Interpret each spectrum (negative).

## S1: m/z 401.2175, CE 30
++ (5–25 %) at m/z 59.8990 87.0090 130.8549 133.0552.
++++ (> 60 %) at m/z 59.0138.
Ion formula C20H33O8-; adduct and structure open. Eluted at 14.2 min.
Assigned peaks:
  m/z 59.0138 C2H3O2-
  m/z 87.0090 C3H3O3-

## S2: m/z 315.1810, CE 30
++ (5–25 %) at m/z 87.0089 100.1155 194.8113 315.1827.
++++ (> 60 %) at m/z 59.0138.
Ion formula C16H27O6-; adduct and structure open. Eluted at 14.2 min.
Assigned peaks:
  m/z 59.0138 C2H3O2-
  m/z 87.0089 C3H3O3-
  m/z 315.1827 C16H27O6- precursor

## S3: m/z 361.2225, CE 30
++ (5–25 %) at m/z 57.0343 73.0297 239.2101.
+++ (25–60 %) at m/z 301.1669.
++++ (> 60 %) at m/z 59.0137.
Ion formula C18H33O7-; adduct and structure open. Eluted at 14.2 min.
Assigned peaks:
  m/z 57.0343 C3H5O-
  m/z 59.0137 C2H3O2-
  m/z 73.0297 C3H5O2-

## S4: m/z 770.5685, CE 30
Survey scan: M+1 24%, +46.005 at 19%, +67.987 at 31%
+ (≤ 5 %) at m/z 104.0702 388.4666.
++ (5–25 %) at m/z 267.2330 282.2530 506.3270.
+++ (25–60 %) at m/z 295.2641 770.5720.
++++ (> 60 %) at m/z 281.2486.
C43H81NO8P-; most likely C43H82NO8P as [M-H]-. No structure assigned. Class: Glycerophospholipids. Eluted at 14.3 min.
Assigned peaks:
  m/z 267.2330 C17H31O2-
  m/z 281.2486 C18H33O2-
  m/z 295.2641 C19H35O2-
  m/z 770.5720 C43H81NO8P- precursor

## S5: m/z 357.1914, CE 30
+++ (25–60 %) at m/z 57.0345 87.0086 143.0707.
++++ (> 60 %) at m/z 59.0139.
Ion formula C18H29O7-; adduct and structure open. Eluted at 14.2 min.
Assigned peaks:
  m/z 57.0345 C3H5O-
  m/z 59.0139 C2H3O2-
  m/z 87.0086 C3H3O3-
  m/z 143.0707 C7H11O3-

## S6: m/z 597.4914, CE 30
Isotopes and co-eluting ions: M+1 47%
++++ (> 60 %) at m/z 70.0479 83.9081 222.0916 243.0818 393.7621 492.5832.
Unassigned. Eluted at 14.3 min.

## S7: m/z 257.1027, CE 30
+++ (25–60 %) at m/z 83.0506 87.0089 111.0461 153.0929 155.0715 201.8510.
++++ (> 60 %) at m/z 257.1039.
Ion formula C12H17O6-; adduct and structure open. Eluted at 14.2 min.
Assigned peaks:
  m/z 83.0506 C5H7O-
  m/z 87.0089 C3H3O3-
  m/z 111.0461 C6H7O2-
  m/z 153.0929 C9H13O2-
  m/z 155.0715 C8H11O3-
  m/z 257.1039 C12H17O6- precursor

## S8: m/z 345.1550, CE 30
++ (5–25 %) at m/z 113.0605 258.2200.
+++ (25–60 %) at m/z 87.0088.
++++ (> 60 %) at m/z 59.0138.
Ion formula C16H25O8-; adduct and structure open. Eluted at 14.2 min.
Assigned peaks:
  m/z 59.0138 C2H3O2-
  m/z 87.0088 C3H3O3-
  m/z 113.0605 C6H9O2-

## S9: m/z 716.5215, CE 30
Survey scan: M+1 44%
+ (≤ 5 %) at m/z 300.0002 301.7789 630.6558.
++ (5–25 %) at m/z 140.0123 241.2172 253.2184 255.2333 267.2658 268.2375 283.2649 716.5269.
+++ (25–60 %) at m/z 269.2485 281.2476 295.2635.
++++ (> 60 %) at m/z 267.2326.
Lipid: PE 34:1 (C39H76NO8P, [M-H]-). Only the total of carbons and double bonds is known. Eluted at 14.2 min.
Assigned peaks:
  m/z 140.0123 C2H7NO4P-
  m/z 241.2172 C15H29O2-
  m/z 255.2333 C16H31O2-
  m/z 267.2326 C17H31O2-
  m/z 269.2485 C17H33O2-
  m/z 281.2476 C18H33O2-
  m/z 283.2649 C18H35O2-
  m/z 295.2635 C19H35O2-
  m/z 716.5269 C39H75NO8P- precursor

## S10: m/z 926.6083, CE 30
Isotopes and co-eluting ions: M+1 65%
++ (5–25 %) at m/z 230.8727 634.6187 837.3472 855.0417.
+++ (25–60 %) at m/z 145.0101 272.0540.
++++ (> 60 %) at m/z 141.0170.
No confident match or formula. Eluted at 14.3 min.

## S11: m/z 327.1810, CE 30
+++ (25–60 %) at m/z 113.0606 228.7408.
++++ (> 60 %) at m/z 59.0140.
Ion formula C17H27O6-; adduct and structure open. Eluted at 14.2 min.
Assigned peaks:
  m/z 59.0140 C2H3O2-
  m/z 113.0606 C6H9O2-

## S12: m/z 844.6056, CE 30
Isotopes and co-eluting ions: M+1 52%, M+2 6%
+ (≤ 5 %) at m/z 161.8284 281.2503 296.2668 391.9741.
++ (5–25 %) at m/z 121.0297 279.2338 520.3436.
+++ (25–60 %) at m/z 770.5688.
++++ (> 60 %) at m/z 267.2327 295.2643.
Lipid: PC 17:1_19:1 (C44H84NO8P, [M+CH3COO]-). Eluted at 14.3 min.
Assigned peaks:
  m/z 121.0297 C7H5O2-
  m/z 267.2327 C17H31O2-
  m/z 279.2338 C18H31O2-
  m/z 295.2643 C19H35O2-
  m/z 770.5688 C43H81NO8P- loss of C3H6O2

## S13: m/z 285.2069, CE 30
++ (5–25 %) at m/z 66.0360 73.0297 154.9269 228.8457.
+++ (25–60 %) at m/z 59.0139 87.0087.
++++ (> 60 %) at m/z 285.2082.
Ion formula C16H29O4-; adduct and structure open. Eluted at 14.2 min.
Assigned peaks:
  m/z 59.0139 C2H3O2-
  m/z 73.0297 C3H5O2-
  m/z 87.0087 C3H3O3-
  m/z 285.2082 C16H29O4- precursor

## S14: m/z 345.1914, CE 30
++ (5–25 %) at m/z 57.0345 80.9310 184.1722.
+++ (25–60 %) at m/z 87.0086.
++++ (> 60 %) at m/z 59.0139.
Ion formula C17H29O7-; adduct and structure open. Eluted at 14.3 min.
Assigned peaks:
  m/z 57.0345 C3H5O-
  m/z 59.0139 C2H3O2-
  m/z 87.0086 C3H3O3-

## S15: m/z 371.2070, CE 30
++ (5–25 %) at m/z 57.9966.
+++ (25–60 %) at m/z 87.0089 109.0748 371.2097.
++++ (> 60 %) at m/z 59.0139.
Ion formula C19H31O7-; adduct and structure open. Eluted at 14.2 min.
Assigned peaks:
  m/z 59.0139 C2H3O2-
  m/z 87.0089 C3H3O3-
  m/z 371.2097 C19H31O7- precursor

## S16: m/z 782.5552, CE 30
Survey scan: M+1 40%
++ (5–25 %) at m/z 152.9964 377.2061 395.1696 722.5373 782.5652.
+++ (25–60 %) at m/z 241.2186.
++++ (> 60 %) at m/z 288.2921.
No annotation. Eluted at 14.2 min.

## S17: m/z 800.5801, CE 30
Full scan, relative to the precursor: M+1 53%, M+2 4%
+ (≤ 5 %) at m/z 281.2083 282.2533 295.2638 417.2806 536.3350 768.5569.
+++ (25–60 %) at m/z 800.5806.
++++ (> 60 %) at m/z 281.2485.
C44H83NO9P-; most likely C44H84NO9P as [M-H]-. No structure assigned. Class: Glycerophospholipids. Eluted at 14.2 min.
Assigned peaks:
  m/z 281.2485 C18H33O2-
  m/z 536.3350 C26H51NO8P-
  m/z 800.5806 C44H83NO9P- precursor

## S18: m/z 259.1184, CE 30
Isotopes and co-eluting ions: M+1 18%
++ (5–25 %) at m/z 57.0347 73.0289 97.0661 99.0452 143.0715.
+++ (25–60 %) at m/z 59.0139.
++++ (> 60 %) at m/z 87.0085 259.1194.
Ion formula C12H19O6-; adduct and structure open. Eluted at 14.3 min.
Assigned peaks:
  m/z 57.0347 C3H5O-
  m/z 59.0139 C2H3O2-
  m/z 73.0289 C3H5O2-
  m/z 87.0085 C3H3O3-
  m/z 97.0661 C6H9O-
  m/z 99.0452 C5H7O2-
  m/z 143.0715 C7H11O3-
  m/z 259.1194 C12H19O6- precursor

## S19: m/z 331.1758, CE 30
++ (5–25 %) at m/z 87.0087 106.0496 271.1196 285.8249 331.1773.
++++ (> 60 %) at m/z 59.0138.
Ion formula C16H27O7-; adduct and structure open. Eluted at 14.3 min.
Assigned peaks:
  m/z 59.0138 C2H3O2-
  m/z 87.0087 C3H3O3-
  m/z 271.1196 C13H19O6- loss of C3H8O
  m/z 331.1773 C16H27O7- precursor

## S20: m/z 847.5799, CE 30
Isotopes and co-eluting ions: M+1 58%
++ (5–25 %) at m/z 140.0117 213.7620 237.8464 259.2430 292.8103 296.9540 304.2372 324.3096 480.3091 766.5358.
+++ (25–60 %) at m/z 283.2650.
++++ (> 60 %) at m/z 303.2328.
Unassigned. Eluted at 14.2 min.

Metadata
Source: Caenorhabditis elegans
Mass spectrometer: Thermo Orbitrap ID-X Tribrid
This injection: genotype: osm-8(dr170) mutant; material: whole worms (day 1 adults); medium: NGM plates with OP50, 51 mM NaCl; method: negative mode lipidomics, C18; time: day 1 adult; sample source: C.Elegans tissue
Dataset: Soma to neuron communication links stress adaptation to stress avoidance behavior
